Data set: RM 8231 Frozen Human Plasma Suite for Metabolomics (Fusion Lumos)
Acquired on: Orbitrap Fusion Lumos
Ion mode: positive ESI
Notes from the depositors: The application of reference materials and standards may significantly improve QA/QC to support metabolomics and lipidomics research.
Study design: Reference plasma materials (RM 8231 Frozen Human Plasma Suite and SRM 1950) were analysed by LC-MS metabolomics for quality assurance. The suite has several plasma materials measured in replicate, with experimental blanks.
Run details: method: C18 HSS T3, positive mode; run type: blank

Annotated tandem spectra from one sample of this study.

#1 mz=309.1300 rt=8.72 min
56.9643 (35), 84.9590 (70), 95.0848 (30, C7H11+), 125.0198 (141, C4H6NaO3+), 140.9941 (28), 207.0975 (175, C10H16NaO3+), 221.1143 (116), 226.2400 (28), 251.0893 (35), 304.9464 (31), 309.1295 (999, C14H22NaO6+ (precursor))
Interpretation: Ion C14H22NaO6+, likely [M+Na]+ of C14H22O6; structure open.
Possible structures for C14H22O6 [M+Na]+ (probability): 5-(3-oxobutanoyloxy)hexan-2-yl 3-oxobutanoate, CC(=O)CC(=O)OC(C)CCC(C)OC(=O)CC(C)=O: 0.05; [3-methyl-5-(3-oxobutanoyloxy)pentyl] 3-oxobutanoate, CC(=O)CC(=O)OCCC(C)CCOC(=O)CC(C)=O: 0.04; 1-(3-oxobutanoyloxy)hexyl 3-oxobutanoate, CCCCCC(OC(=O)CC(C)=O)OC(=O)CC(C)=O: 0.04; 6-(3-oxobutanoyloxy)hexyl 3-oxobutanoate, CC(=O)CC(=O)OCCCCCCOC(=O)CC(C)=O: 0.03; something else: 0.84

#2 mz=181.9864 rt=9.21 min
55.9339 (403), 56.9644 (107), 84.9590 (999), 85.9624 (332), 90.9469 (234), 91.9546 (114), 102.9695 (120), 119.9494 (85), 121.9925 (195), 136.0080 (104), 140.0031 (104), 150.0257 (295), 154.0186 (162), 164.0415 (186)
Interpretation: No annotation.

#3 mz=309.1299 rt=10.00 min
58.9709 (48), 69.0695 (45, C5H9+), 81.0697 (59, C6H9+), 84.9588 (49), 143.0585 (57), 151.0358 (101, C6H8NaO3+), 163.0719 (746, C8H12NaO2+), 169.0462 (999, C6H10NaO4+), 170.9123 (53), 198.0335 (46), 309.1294 (360, C14H22NaO6+ (precursor))
Interpretation: Ion C14H22NaO6+, likely [M+Na]+ of C14H22O6; structure open.

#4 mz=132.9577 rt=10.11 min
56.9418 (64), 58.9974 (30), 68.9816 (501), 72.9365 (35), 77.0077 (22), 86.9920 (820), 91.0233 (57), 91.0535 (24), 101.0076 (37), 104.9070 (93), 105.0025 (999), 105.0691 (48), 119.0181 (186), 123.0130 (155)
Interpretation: Unassigned.

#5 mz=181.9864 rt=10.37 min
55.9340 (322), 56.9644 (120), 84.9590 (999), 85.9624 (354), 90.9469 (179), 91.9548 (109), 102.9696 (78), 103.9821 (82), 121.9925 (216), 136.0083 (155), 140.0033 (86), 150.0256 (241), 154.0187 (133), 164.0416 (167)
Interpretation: Not annotated.

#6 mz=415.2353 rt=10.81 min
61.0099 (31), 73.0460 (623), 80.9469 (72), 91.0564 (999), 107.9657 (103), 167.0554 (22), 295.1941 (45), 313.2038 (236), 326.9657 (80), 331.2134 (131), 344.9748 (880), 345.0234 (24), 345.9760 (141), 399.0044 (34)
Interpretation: No annotation.

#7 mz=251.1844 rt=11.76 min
55.0539 (42, C4H7+), 56.9645 (63), 57.0331 (76, C3H5O+), 57.0695 (61, C4H9+), 59.0487 (999, C3H7O+), 69.0692 (46, C5H9+), 79.0535 (47, C6H7+), 81.0692 (89, C6H9+), 84.9590 (104), 93.0690 (57, C7H9+), 95.0483 (90, C6H7O+), 95.0850 (63, C7H11+), 109.0639 (56, C7H9O+), 121.1009 (45, C9H13+)
Interpretation: Ion C12H27O5+, likely [M+H]+ of C12H26O5; structure open. Likely class: Organooxygen compounds.
Possible structures for C12H26O5 [M+H]+ (probability): Tetrapropylene glycol, CC(O)COC(C)COC(C)COC(C)CO: 0.12; something else: 0.88

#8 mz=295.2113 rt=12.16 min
55.0538 (46, C4H7+), 56.9643 (85), 57.0331 (39), 59.0486 (999, C3H7O+), 67.0536 (45, C5H7+), 69.0695 (37), 81.0691 (40, C6H9+), 93.0690 (41, C7H9+), 95.0485 (40, C6H7O+), 103.0746 (67, C5H11O2+), 123.0412 (39), 235.1282 (59), 237.1091 (65), 253.0212 (78)
Interpretation: Ion C14H31O6+, likely [M+H]+ of C14H30O6; structure open. Likely class: Organooxygen compounds.
Possible structures for C14H30O6 [M+H]+ (probability): 1,4-bis[2-(2-methoxyethoxy)ethoxy]butane, COCCOCCOCCCCOCCOCCOC: 0.06; CC(O)COC(C)COCCOCC(C)OCC(C)O: 0.05; something else: 0.89

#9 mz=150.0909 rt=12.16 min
65.0381 (89, C5H5+), 66.0414 (151), 79.0536 (101, C6H7+), 84.9590 (158), 85.9624 (81), 105.0691 (444, C8H9+), 106.0644 (118, C7H8N+), 107.0722 (999, C7H9N+•), 117.0565 (139, C8H7N+•), 122.0310 (118), 122.0957 (207, C8H12N+), 123.0797 (233, C8H11O+), 132.0800 (283, C9H10N+), 150.0906 (435, C9H12NO+ (precursor))
Interpretation: Ion C9H12NO+, likely [M+H]+ of C9H11NO; structure open. Likely class: Benzene and substituted derivatives.
Possible structures for C9H11NO [M+H]+ (probability): N-(2,6-dimethylphenyl)formamide, Cc1cccc(C)c1NC=O: 0.07; N-(2,4-Dimethylphenyl)formamide, Cc1ccc(NC=O)c(C)c1: 0.07; something else: 0.86

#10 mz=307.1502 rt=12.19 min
67.0538 (73, C5H7+), 69.0693 (40, C5H9+), 81.0692 (91, C6H9+), 95.0850 (71, C7H11+), 136.0524 (33), 219.1341 (53, C12H20NaO2+), 249.1085 (102, C12H18NaO4+), 307.1508 (999, C15H24NaO5+ (precursor))
Interpretation: Ion formula C15H24NaO5+; adduct and structure open.

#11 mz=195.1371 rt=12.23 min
67.0537 (229, C5H7+), 93.0691 (243, C7H9+), 107.0847 (215, C8H11+), 109.1003 (273, C8H13+), 119.0847 (136, C9H11+), 121.1003 (415, C9H13+), 132.9236 (134), 137.0952 (999, C9H13O+), 138.0653 (480), 149.0439 (231), 163.0379 (434), 167.0543 (408), 181.0700 (284), 195.1369 (117, C12H19O2+ (precursor))
Interpretation: Ion formula C12H19O2+; adduct and structure open.
Possible structures for C12H18O2 [M+H]+ (probability): C=C(C)C1CC=C(C)C(OC(C)=O)C1: 0.25; 1,8-Naphthalenedione, 8a-ethylperhydro, CCC12C(=O)CCCC1CCCC2=O: 0.06; something else: 0.69

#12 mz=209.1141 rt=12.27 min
55.0539 (212, C4H7+), 69.0694 (116, C5H9+), 79.0535 (122, C6H7+), 81.0694 (118, C6H9+), 83.0485 (999, C5H7O+), 84.9590 (350), 93.0691 (220, C7H9+), 95.0848 (123, C7H11+), 107.0848 (189, C8H11+), 109.0640 (120, C7H9O+), 121.1002 (172, C9H13+), 135.0795 (172, C9H11O+), 163.1107 (190, C11H15O+), 209.1154 (236, C12H17O3+ (precursor))
Interpretation: Ion formula C12H17O3+; adduct and structure open.

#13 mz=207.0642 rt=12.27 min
67.0538 (33), 79.0538 (51, C6H7+), 81.0694 (32), 91.0537 (51, C7H7+), 95.0486 (33), 103.0536 (67, C8H7+), 105.0692 (47, C8H9+), 119.0850 (34), 129.0328 (178, C9H5O+), 147.0433 (141, C9H7O2+), 175.0382 (155, C10H7O3+), 179.0332 (414, C9H7O4+), 193.0487 (999, C10H9O4+), 207.0644 (112, C11H11O4+ (precursor))
Interpretation: Ion formula C11H11O4+; adduct and structure open.

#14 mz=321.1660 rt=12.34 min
81.0693 (37, C6H9+), 95.0848 (42, C7H11+), 109.1000 (26, C8H13+), 120.9236 (57), 176.9871 (28), 177.0884 (51), 233.1502 (336, C13H22NaO2+), 259.1656 (96, C15H24NaO2+), 263.1245 (49, C13H20NaO4+), 275.1267 (27), 275.1607 (138, C15H24NaO3+), 289.1404 (33), 303.1561 (141), 321.1661 (999, C16H26NaO5+ (precursor))
Interpretation: Ion C16H26NaO5+, likely [M+Na]+ of C16H26O5; structure open.

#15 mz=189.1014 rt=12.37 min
91.0535 (225, C7H7+), 105.0691 (372, C8H9+), 115.0535 (189, C9H7+), 117.0689 (161, C9H9+), 119.0846 (244, C9H11+), 120.0800 (136, C8H10N+), 133.1001 (174, C10H13+), 143.0847 (164), 146.0830 (200, C9H10N2+•), 147.0795 (132, C10H11O+), 148.0746 (180, C9H10NO+), 161.0588 (134), 161.1065 (491, C10H13N2+), 189.1013 (999, C11H13N2O+ (precursor))
Interpretation: Best ion formula, uncertain: C11H13N2O+.

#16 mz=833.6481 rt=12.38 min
55.0539 (23), 56.0489 (49, C3H6N+), 67.0535 (30), 70.0646 (24), 71.0722 (121), 81.0694 (23), 86.0956 (856, C5H12N+), 146.9806 (731, C2H5NaO4P+), 184.0721 (131), 262.2531 (25), 610.5906 (66), 650.5816 (999), 774.5729 (272, C44H82NNaO6P+), 833.6456 (56, C47H91N2NaO6P+ (precursor))
Interpretation: Ion C47H91N2NaO6P+, likely [M+Na]+ of C47H91N2O6P; structure open. Likely class: Sphingolipids.

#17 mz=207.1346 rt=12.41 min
81.0691 (337, C6H9+), 91.0535 (586, C7H7+), 93.0691 (457, C7H9+), 95.0847 (370, C7H11+), 105.0691 (999, C8H9+), 107.0847 (343, C8H11+), 119.0846 (541, C9H11+), 133.0640 (543, C9H9O+), 133.1004 (420, C10H13+), 149.0951 (337, C10H13O+), 161.0589 (397), 179.0329 (482), 192.0919 (436), 207.1354 (891, C13H19O2+ (precursor))
Interpretation: Ion formula C13H19O2+; adduct and structure open.

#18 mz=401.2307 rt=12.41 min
81.0692 (279, C6H9+), 115.0855 (595), 123.0406 (365), 125.0586 (647, C7H9O2+), 145.1002 (328, C11H13+), 211.1470 (451, C16H19+), 239.1420 (495, C17H19O+), 257.1526 (423, C17H21O2+), 337.2148 (304, C23H29O2+), 347.1987 (316, C24H27O2+), 365.2095 (999, C24H29O3+), 373.2354 (752, C23H33O4+), 383.2201 (647, C24H31O4+), 401.2297 (576, C24H33O5+ (precursor))
Interpretation: Level 4: C24H33O5+.

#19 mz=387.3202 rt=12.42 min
69.0693 (25, C5H9+), 70.0646 (424, C4H8N+), 73.0462 (35), 83.0849 (29, C6H11+), 91.0566 (35), 115.0858 (999, C5H11N2O+), 116.0698 (145, C5H10NO2+), 133.0966 (35, C5H13N2O2+), 141.0650 (25), 285.0087 (29), 333.2888 (25), 351.2992 (47, C21H39N2O2+), 355.0684 (30), 369.3103 (41)
Interpretation: Level 3: C21H42N2O4 | [M+H]+ | 3-hydroxyhexadecanoyl ornithine or isomer | CCCCCCCCCCCCCC(O)CC(=O)NC(CCCN)C(=O)O The spectrum does not place double bonds or branches.

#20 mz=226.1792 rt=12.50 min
55.0538 (999, C4H7+), 57.0694 (539, C4H9+), 67.0537 (397, C5H7+), 69.0693 (676, C5H9+), 81.0692 (804, C6H9+), 83.0848 (959, C6H11+), 93.0691 (367, C7H9+), 95.0848 (685, C7H11+), 97.1004 (458, C7H13+), 107.0847 (407, C8H11+), 121.1003 (391, C9H13+), 163.1472 (410, C12H19+), 180.1737 (749, C12H22N+), 226.1795 (330, C13H24NO2+ (precursor))
Interpretation: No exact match. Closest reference: FA 13:1;O2 ([M+H-H2O]+ 227.1642), shifted by -0.9840 (+HN -O). That gives C13H24NO2+. Reads as O replaced by NH (such as acid to amide).
